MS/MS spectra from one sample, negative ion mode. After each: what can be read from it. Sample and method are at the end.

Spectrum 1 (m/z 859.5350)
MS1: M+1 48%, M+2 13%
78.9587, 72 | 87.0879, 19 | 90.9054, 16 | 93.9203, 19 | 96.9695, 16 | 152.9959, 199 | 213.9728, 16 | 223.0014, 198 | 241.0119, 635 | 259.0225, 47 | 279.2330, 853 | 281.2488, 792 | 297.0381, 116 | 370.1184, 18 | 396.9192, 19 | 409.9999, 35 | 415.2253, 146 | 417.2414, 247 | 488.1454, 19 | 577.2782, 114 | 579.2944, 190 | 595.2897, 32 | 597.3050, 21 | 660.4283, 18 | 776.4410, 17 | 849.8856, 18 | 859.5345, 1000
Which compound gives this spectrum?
PI 18:1_18:2, C45H81O13P, [M-H]-; phosphatidylinositol by its class-specific fragments. Chain lengths come from the fragments; sn-positions and double-bond positions are open. RT = 10.0 min Energy setting: 30.
Fragment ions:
- 78.9587 O3P-
- 152.9959 C3H6O5P-
- 223.0014 C6H8O7P-
- 241.0119 C6H10O8P-
- 259.0225 C6H12O9P-
- 279.2330 C18H31O2-
- 281.2488 C18H33O2-
- 297.0381 C9H14O9P-
- 415.2253 C21H36O6P-
- 417.2414 C21H38O6P-
- 577.2782 C27H46O11P-
- 579.2944 C27H48O11P-
- 859.5345 precursor

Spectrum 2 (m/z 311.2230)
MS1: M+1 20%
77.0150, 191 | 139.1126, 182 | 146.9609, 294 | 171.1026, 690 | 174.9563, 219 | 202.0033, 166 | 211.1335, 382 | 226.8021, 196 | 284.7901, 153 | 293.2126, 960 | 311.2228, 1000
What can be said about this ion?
The ion is C18H31O4-. May be an in-source fragment. RT = 10.0 min Energy setting: 30.
Fragment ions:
- 139.1126 C9H15O-
- 171.1026 C9H15O3-
- 211.1335 C12H19O3-
- 293.2126 C18H29O3-
- 311.2228 precursor

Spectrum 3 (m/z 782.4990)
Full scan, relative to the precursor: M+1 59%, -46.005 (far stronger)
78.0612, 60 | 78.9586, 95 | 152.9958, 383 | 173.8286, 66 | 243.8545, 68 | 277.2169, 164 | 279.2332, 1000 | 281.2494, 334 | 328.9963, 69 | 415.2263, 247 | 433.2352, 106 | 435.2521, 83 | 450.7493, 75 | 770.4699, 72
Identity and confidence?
The ion is C42H73NO10P-. Likely class: Glycerophospholipids. RT = 10.0 min Energy setting: 30.
Fragment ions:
- 78.9586 O3P-
- 152.9958 C3H6O5P-
- 277.2169 C18H29O2-
- 279.2332 C18H31O2-
- 281.2494 C18H33O2-
- 433.2352 C21H38O7P-
- 435.2521 C21H40O7P-

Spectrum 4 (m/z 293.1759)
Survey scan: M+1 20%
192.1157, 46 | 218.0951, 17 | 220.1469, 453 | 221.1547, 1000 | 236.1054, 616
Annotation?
Level 4: C17H25O4-. RT = 10.0 min Energy setting: 30.
Fragment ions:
- 220.1469 C14H20O2-•
- 221.1547 C14H21O2-
- 236.1054 C13H16O4-•

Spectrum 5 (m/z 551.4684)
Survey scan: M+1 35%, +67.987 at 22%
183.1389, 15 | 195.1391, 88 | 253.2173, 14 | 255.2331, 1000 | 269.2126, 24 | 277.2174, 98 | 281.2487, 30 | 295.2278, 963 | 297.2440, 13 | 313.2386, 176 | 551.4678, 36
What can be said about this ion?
The ion is C34H63O5-. Likely class: Fatty Acyls. RT = 10.0 min Energy setting: 30.
Fragment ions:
- 195.1391 C12H19O2-
- 255.2331 C16H31O2-
- 277.2174 C18H29O2-
- 295.2278 C18H31O3-
- 313.2386 C18H33O4-
- 551.4678 precursor

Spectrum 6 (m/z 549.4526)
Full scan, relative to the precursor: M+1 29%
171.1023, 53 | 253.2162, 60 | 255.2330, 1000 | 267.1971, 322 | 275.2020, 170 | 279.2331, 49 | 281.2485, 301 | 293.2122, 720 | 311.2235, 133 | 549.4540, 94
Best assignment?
The ion is C34H61O5-. RT = 10.0 min Energy setting: 30.
Fragment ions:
- 171.1023 C9H15O3-
- 253.2162 C16H29O2-
- 255.2330 C16H31O2-
- 267.1971 C16H27O3-
- 275.2020 C18H27O2-
- 279.2331 C18H31O2-
- 281.2485 C18H33O2-
- 293.2122 C18H29O3-
- 311.2235 C18H31O4-
- 549.4540 precursor

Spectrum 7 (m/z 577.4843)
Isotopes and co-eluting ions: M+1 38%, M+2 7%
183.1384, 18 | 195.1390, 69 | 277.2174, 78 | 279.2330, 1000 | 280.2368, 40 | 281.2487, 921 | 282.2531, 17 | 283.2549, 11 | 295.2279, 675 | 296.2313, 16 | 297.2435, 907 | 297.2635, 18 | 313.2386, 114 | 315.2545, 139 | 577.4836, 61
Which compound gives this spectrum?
The ion is C36H65O5-. Likely class: Fatty Acyls. RT = 10.0 min Energy setting: 30.
Fragment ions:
- 195.1390 C12H19O2-
- 277.2174 C18H29O2-
- 279.2330 C18H31O2-
- 281.2487 C18H33O2-
- 295.2279 C18H31O3-
- 297.2435 C18H33O3-
- 313.2386 C18H33O4-
- 315.2545 C18H35O4-
- 577.4836 precursor

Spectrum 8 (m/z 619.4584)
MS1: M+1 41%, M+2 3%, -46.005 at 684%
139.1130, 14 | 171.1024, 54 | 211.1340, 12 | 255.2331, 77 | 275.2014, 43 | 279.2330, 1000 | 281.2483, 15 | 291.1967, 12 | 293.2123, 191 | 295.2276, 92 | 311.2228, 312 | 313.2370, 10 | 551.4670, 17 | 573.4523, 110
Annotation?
The ion is C37H63O7-. Likely class: Fatty Acyls. This ion alone may not settle the call. RT = 10.0 min Energy setting: 30.
Fragment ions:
- 171.1024 C9H15O3-
- 255.2331 C16H31O2-
- 275.2014 C18H27O2-
- 279.2330 C18H31O2-
- 293.2123 C18H29O3-
- 295.2276 C18H31O3-
- 311.2228 C18H31O4-
- 573.4523 C36H61O5-

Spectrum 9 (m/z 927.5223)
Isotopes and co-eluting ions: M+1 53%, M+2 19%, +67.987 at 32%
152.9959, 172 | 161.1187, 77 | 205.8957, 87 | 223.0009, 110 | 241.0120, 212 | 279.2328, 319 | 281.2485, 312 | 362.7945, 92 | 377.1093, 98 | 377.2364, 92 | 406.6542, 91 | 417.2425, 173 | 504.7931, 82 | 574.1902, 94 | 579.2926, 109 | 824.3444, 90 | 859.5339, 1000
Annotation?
Lipid PI 36:3 (C45H81O13P, [M-H+HCOONa]-); chains and positions are not fixed. This ion alone may not settle the call. RT = 10.0 min Energy setting: 30.
Fragment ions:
- 161.1187 C8H17O3-
- 279.2328 C18H31O2-
- 281.2485 C18H33O2-

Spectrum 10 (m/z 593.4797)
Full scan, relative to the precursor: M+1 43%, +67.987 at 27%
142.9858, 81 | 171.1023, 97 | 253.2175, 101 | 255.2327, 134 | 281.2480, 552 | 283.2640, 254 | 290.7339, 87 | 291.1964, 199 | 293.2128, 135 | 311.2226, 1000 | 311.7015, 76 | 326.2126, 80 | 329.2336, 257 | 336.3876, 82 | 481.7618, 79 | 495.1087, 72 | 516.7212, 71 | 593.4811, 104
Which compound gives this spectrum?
The ion is C36H65O6-. Likely class: Fatty Acyls. RT = 10.0 min Energy setting: 30.
Fragment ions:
- 171.1023 C9H15O3-
- 253.2175 C16H29O2-
- 255.2327 C16H31O2-
- 281.2480 C18H33O2-
- 283.2640 C18H35O2-
- 291.1964 C18H27O3-
- 293.2128 C18H29O3-
- 311.2226 C18H31O4-
- 329.2336 C18H33O5-
- 593.4811 precursor

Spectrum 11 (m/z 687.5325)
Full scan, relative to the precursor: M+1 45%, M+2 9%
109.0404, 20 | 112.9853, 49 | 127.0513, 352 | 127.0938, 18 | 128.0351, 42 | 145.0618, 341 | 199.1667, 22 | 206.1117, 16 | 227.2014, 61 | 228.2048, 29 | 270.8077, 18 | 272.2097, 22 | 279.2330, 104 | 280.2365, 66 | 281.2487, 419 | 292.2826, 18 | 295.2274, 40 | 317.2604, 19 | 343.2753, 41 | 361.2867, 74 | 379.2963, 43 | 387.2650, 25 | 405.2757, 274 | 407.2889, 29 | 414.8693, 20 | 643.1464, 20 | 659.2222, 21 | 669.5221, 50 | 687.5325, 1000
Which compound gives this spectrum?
Ion formula probably C41H71N2O6-. RT = 10.0 min Energy setting: 30.
Fragment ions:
- 109.0404 C5H5N2O-
- 127.0513 C5H7N2O2-
- 128.0351 C5H6NO3-
- 145.0618 C5H9N2O3-
- 227.2014 C14H27O2-
- 279.2330 C18H31O2-
- 281.2487 C18H33O2-
- 295.2274 C18H31O3-
- 317.2604 C20H33N2O-
- 343.2753 C22H35N2O-
- 361.2867 C22H37N2O2-
- 379.2963 C22H39N2O3-
- 387.2650 C23H35N2O3-
- 405.2757 C23H37N2O4-
- 669.5221 C41H69N2O5-
- 687.5325 precursor

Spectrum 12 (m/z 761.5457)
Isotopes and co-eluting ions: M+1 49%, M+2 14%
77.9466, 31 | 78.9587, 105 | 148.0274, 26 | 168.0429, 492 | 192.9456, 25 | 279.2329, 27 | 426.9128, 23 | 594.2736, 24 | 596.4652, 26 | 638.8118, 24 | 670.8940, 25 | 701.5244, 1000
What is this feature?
Ion C40H78N2O9P-, likely [M+HCOO]- of C39H77N2O7P; structure open. Likely class: Sphingolipids. RT = 10.1 min Energy setting: 30.
Fragment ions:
- 78.9587 O3P-
- 168.0429 C4H11NO4P-
- 701.5244 C38H74N2O7P-

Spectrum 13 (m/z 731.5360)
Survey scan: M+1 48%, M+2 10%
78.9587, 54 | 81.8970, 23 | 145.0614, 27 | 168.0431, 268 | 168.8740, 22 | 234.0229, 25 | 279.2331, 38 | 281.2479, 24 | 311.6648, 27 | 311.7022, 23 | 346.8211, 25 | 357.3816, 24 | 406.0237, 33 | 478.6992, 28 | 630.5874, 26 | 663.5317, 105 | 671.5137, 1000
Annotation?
Level 3: SM 33:2;O2 | C38H75N2O6P | [M+HCOO]-. RT = 10.1 min Energy setting: 30.
Fragment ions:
- 78.9587 O3P-
- 168.0431 C4H11NO4P-
- 671.5137 C37H72N2O6P-

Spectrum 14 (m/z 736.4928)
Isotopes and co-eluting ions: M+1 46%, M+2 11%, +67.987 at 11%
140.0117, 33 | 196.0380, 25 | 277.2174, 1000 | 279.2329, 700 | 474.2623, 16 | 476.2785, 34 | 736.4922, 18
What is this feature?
Fragments are those of a phosphatidylethanolamine. Mass fits PE 18:2_18:3, C41H72NO8P, as [M-H]-. RT = 10.1 min Energy setting: 30.
Fragment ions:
- 277.2174 C18H29O2-
- 279.2329 C18H31O2-
- 736.4922 precursor

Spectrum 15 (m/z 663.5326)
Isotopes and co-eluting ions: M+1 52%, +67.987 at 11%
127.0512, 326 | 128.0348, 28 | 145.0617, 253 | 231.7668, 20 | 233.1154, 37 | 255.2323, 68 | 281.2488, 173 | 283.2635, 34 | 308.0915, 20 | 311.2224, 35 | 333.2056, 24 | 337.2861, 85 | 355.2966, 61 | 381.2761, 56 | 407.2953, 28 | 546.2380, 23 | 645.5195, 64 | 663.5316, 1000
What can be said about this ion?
Ion C39H71N2O6-, likely [M-H]- of C39H72N2O6; structure open. Likely class: Carboxylic acids and derivatives. RT = 10.1 min Energy setting: 30.
Fragment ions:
- 127.0512 C5H7N2O2-
- 128.0348 C5H6NO3-
- 145.0617 C5H9N2O3-
- 233.1154 C9H17N2O5-
- 255.2323 C16H31O2-
- 281.2488 C18H33O2-
- 283.2635 C18H35O2-
- 311.2224 C18H31O4-
- 333.2056 C20H29O4-
- 337.2861 C20H37N2O2-
- 355.2966 C20H39N2O3-
- 381.2761 C21H37N2O4-
- 645.5195 C39H69N2O5-
- 663.5316 precursor
Candidates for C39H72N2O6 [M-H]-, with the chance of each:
- CCCCCCCCCCCCCCCC(=O)N(C(=O)CCCCCCCC=CCC(O)CCCCCC)C(CCC(N)=O)C(=O)O (in silico) (0.06)
- CCCCCCCCCCCCCCCC(=O)OCCCCCCCCC=CCCCCCCCC(=O)NC(CCC(N)=O)C(=O)O (in silico) (0.06)
- CCCCCCCCC=CC(CCCCCCC(=O)NC(CCC(N)=O)C(=O)O)OC(=O)CCCCCCCCCCCCCCC (in silico) (0.03)
- not listed (0.85)

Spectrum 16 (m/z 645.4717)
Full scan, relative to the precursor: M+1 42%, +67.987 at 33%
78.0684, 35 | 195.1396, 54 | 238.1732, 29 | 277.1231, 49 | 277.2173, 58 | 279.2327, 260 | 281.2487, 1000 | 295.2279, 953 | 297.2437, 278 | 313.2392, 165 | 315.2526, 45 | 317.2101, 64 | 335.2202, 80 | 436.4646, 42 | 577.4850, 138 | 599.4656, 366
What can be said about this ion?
The ion is C37H66NaO7-. Likely class: Fatty Acyls. This ion alone may not settle the call. RT = 10.1 min Energy setting: 30.
Fragment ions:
- 195.1396 C12H19O2-
- 277.2173 C18H29O2-
- 279.2327 C18H31O2-
- 281.2487 C18H33O2-
- 295.2279 C18H31O3-
- 297.2437 C18H33O3-
- 313.2392 C18H33O4-
- 315.2526 C18H35O4-
- 317.2101 C18H30NaO3-
- 335.2202 C18H32NaO4-
- 577.4850 C36H65O5-
- 599.4656 C36H64NaO5-

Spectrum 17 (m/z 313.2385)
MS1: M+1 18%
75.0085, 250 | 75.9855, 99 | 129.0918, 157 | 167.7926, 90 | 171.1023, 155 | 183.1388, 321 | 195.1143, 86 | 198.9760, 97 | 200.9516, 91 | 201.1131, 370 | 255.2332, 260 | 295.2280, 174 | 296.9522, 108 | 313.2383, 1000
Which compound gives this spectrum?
The ion is C18H33O4-. Likely class: Fatty Acyls. RT = 10.1 min Energy setting: 30.
Fragment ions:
- 75.0085 C2H3O3-
- 129.0918 C7H13O2-
- 171.1023 C9H15O3-
- 183.1388 C11H19O2-
- 201.1131 C10H17O4-
- 255.2332 C16H31O2-
- 295.2280 C18H31O3-
- 313.2383 precursor

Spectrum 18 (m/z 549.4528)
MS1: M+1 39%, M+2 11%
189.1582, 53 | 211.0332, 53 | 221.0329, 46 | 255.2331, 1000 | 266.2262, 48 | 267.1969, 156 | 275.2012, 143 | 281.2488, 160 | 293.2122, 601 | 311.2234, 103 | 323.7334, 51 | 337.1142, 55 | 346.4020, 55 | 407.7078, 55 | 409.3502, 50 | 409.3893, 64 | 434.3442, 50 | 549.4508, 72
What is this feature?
The ion is C34H61O5-. RT = 10.1 min Energy setting: 30.
Fragment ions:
- 255.2331 C16H31O2-
- 267.1969 C16H27O3-
- 275.2012 C18H27O2-
- 281.2488 C18H33O2-
- 293.2122 C18H29O3-
- 311.2234 C18H31O4-
- 549.4508 precursor

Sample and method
Organism or sample type: Helicoverpa armigera
Instrument: Thermo Fusion Tribrid Orbitrap
Sample metadata: treatment: artificial diet with rCanPI-7 protease inhibitor; method: negative mode; time: mid response (12-24 h); material: whole larvae; medium: artificial diet; sample source: Mid
Project: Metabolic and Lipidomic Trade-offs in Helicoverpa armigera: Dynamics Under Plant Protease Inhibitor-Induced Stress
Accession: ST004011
